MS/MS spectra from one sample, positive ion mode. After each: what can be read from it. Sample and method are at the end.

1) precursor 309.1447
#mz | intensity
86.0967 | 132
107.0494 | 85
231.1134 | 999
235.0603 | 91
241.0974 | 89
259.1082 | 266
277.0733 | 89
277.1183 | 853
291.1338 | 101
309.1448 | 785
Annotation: Likely formula C15H20N2O5 ([M+H]+, ion C15H21N2O5+). Estimated probability 0.83. Elutes at 3.3 min.
Peaks:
  m/z 86.0967 C5H12N+
  m/z 107.0494 C7H7O+
  m/z 231.1134 C13H15N2O2+ loss of C2H6O3
  m/z 235.0603 C12H11O5+ loss of C3H10N2
  m/z 241.0974 C14H13N2O2+ loss of CH8O3
  m/z 259.1082 C14H15N2O3+ loss of CH6O2
  m/z 277.1183 C14H17N2O4+ loss of CH4O
  m/z 291.1338 C15H19N2O4+ loss of H2O
  m/z 309.1448 C15H21N2O5+ precursor

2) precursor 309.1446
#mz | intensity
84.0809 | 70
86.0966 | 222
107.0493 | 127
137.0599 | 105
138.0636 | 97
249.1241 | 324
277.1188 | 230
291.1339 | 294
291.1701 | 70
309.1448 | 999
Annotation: Likely formula C15H20N2O5 ([M+H]+, ion C15H21N2O5+). Estimated probability 0.83. Elutes at 3.5 min.
Peaks:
  m/z 84.0809 C5H10N+
  m/z 86.0966 C5H12N+
  m/z 107.0493 C7H7O+
  m/z 137.0599 C8H9O2+
  m/z 249.1241 C13H17N2O3+ loss of C2H4O2
  m/z 277.1188 C14H17N2O4+ loss of CH4O
  m/z 291.1339 C15H19N2O4+ loss of H2O
  m/z 309.1448 C15H21N2O5+ precursor

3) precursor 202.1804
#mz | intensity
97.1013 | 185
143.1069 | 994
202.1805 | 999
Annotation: Composition C11H24NO2+; not identified further. Estimated probability 1.00. Elutes at 3.3 min.
Peaks:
  m/z 97.1013 C7H13+
  m/z 143.1069 C8H15O2+ loss of C3H9N
  m/z 202.1805 C11H24NO2+ precursor

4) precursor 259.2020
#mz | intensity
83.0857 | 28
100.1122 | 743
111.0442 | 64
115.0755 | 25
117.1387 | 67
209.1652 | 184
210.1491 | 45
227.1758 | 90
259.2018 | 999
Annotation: Likely formula C13H26N2O3 ([M+H]+, ion C13H27N2O3+). Likely class: Fatty Acyls. Estimated probability 0.99. Elutes at 3.2 min.
Peaks:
  m/z 100.1122 C6H14N+
  m/z 111.0442 C6H7O2+
  m/z 117.1387 C6H17N2+
  m/z 209.1652 C12H21N2O+ loss of CH6O2
  m/z 210.1491 C12H20NO2+ loss of CH7NO
  m/z 227.1758 C12H23N2O2+ loss of CH4O
  m/z 259.2018 C13H27N2O3+ precursor
Chance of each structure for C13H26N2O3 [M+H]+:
  methyl 6-(6-aminohexylamino)-6-oxohexanoate, COC(=O)CCCCC(=O)NCCCCCCN 45%
  7-(6-aminohexylamino)-7-oxoheptanoic acid, NCCCCCCNC(=O)CCCCCC(=O)O 18%
  other 37%

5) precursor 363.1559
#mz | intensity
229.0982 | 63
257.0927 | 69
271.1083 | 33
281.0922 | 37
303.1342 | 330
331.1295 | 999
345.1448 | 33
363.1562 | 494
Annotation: Likely formula C18H22N2O6 ([M+H]+, ion C18H23N2O6+). Estimated probability 0.98. Elutes at 3.3 min.
Peaks:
  m/z 229.0982 C13H13N2O2+
  m/z 257.0927 C14H13N2O3+
  m/z 303.1342 C16H19N2O4+ loss of C2H4O2
  m/z 331.1295 C17H19N2O5+ loss of CH4O
  m/z 363.1562 C18H23N2O6+ precursor

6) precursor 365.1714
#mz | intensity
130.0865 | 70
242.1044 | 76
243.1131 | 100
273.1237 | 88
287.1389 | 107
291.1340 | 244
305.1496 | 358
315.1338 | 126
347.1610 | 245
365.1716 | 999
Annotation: Ion formula probably C18H25N2O6+. Estimated probability 0.84. Elutes at 3.6 min.
Peaks:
  m/z 130.0865 C6H12NO2+
  m/z 242.1044 C14H14N2O2+•
  m/z 243.1131 C14H15N2O2+
  m/z 273.1237 C15H17N2O3+ loss of C3H8O3
  m/z 287.1389 C16H19N2O3+ loss of C2H6O3
  m/z 291.1340 C15H19N2O4+ loss of C3H6O2
  m/z 305.1496 C16H21N2O4+ loss of C2H4O2
  m/z 315.1338 C17H19N2O4+ loss of CH6O2
  m/z 347.1610 C18H23N2O5+ loss of H2O
  m/z 365.1716 C18H25N2O6+ precursor

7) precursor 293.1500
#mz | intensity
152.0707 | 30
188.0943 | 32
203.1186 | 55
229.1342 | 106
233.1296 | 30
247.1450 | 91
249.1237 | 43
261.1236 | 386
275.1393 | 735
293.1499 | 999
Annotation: Composition C15H21N2O4+; not identified further. Estimated probability 0.99. Elutes at 3.4 min.
Peaks:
  m/z 152.0707 C8H10NO2+
  m/z 203.1186 C12H15N2O+ loss of C3H6O3
  m/z 229.1342 C14H17N2O+ loss of CH2O2 + H2O
  m/z 233.1296 C13H17N2O2+ loss of C2H4O2
  m/z 247.1450 C14H19N2O2+ loss of CH2O2
  m/z 249.1237 C13H17N2O3+ loss of C2H4O
  m/z 261.1236 C14H17N2O3+ loss of CH4O
  m/z 275.1393 C15H19N2O3+ loss of H2O
  m/z 293.1499 C15H21N2O4+ precursor

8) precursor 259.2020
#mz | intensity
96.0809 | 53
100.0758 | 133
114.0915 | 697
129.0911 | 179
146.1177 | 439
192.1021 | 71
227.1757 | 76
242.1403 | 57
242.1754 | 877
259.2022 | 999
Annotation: Likely formula C13H26N2O3 ([M+H]+, ion C13H27N2O3+). Estimated probability 0.96. Elutes at 3.4 min.
Peaks:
  m/z 96.0809 C6H10N+
  m/z 100.0758 C5H10NO+
  m/z 114.0915 C6H12NO+
  m/z 129.0911 C7H13O2+
  m/z 146.1177 C7H16NO2+
  m/z 227.1757 C12H23N2O2+ loss of CH4O
  m/z 242.1754 C13H24NO3+ loss of NH3
  m/z 259.2022 C13H27N2O3+ precursor
Chance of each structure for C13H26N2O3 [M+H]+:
  methyl 6-(6-aminohexanoylamino)hexanoate, COC(=O)CCCCCNC(=O)CCCCCN (in silico) 21%
  other 79%

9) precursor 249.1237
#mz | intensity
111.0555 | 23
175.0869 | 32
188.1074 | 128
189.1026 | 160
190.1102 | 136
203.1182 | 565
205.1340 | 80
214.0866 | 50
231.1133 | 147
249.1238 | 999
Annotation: Composition C13H17N2O3+; not identified further. Estimated probability 0.99. Elutes at 3.5 min.
Peaks:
  m/z 111.0555 C5H7N2O+
  m/z 175.0869 C10H11N2O+ loss of C3H6O2
  m/z 188.1074 C12H14NO+ loss of CH3NO2
  m/z 189.1026 C11H13N2O+ loss of C2H4O2
  m/z 190.1102 C11H14N2O+•
  m/z 203.1182 C12H15N2O+ loss of CH2O2
  m/z 205.1340 C12H17N2O+ loss of CO2
  m/z 214.0866 C13H12NO2+ loss of H2O + NH3
  m/z 231.1133 C13H15N2O2+ loss of H2O
  m/z 249.1238 C13H17N2O3+ precursor

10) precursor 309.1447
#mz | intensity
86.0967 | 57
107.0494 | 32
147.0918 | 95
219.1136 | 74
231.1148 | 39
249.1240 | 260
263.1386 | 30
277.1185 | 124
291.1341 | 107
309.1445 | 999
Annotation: Likely formula C15H20N2O5 ([M+H]+, ion C15H21N2O5+). Estimated probability 0.71. Elutes at 3.4 min.
Peaks:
  m/z 86.0967 C5H12N+
  m/z 107.0494 C7H7O+
  m/z 147.0918 C9H11N2+
  m/z 219.1136 C12H15N2O2+ loss of C3H6O3
  m/z 249.1240 C13H17N2O3+ loss of C2H4O2
  m/z 263.1386 C14H19N2O3+ loss of CH2O2
  m/z 277.1185 C14H17N2O4+ loss of CH4O
  m/z 291.1341 C15H19N2O4+ loss of H2O
  m/z 309.1445 C15H21N2O5+ precursor

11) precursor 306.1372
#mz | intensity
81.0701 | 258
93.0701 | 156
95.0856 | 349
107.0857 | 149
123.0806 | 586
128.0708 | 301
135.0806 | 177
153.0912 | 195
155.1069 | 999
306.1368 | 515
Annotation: Likely formula C13H23NO5S ([M+H]+, ion C13H24NO5S+). Estimated probability 0.73. Elutes at 3.8 min.
Peaks:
  m/z 81.0701 C6H9+
  m/z 93.0701 C7H9+
  m/z 95.0856 C7H11+
  m/z 107.0857 C8H11+
  m/z 123.0806 C8H11O+
  m/z 128.0708 C6H10NO2+
  m/z 135.0806 C9H11O+
  m/z 153.0912 C9H13O2+
  m/z 155.1069 C9H15O2+
  m/z 306.1368 C13H24NO5S+ precursor

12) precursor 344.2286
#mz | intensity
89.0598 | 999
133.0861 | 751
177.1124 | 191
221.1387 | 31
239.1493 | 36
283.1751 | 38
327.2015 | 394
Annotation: heptaethylene glycol, OCCOCCOCCOCCOCCOCCOCCO; C14H30O8, [M+NH4]+. No standard was run. Likely class: Organooxygen compounds. Estimated probability 0.96. Elutes at 3.2 min.
Peaks:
  m/z 89.0598 C4H9O2+
  m/z 133.0861 C6H13O3+
  m/z 177.1124 C8H17O4+
  m/z 327.2015 C14H31O8+ loss of NH3
Chance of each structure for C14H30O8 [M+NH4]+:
  heptaethylene glycol, OCCOCCOCCOCCOCCOCCOCCO 96%
  other 4%

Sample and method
Source given for the study: environmental samples
Mass spectrometer: Q Exactive
Material: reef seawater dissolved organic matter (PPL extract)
Extract: solid-phase extraction (PPL)
Setting: coral reef, Moorea
Study: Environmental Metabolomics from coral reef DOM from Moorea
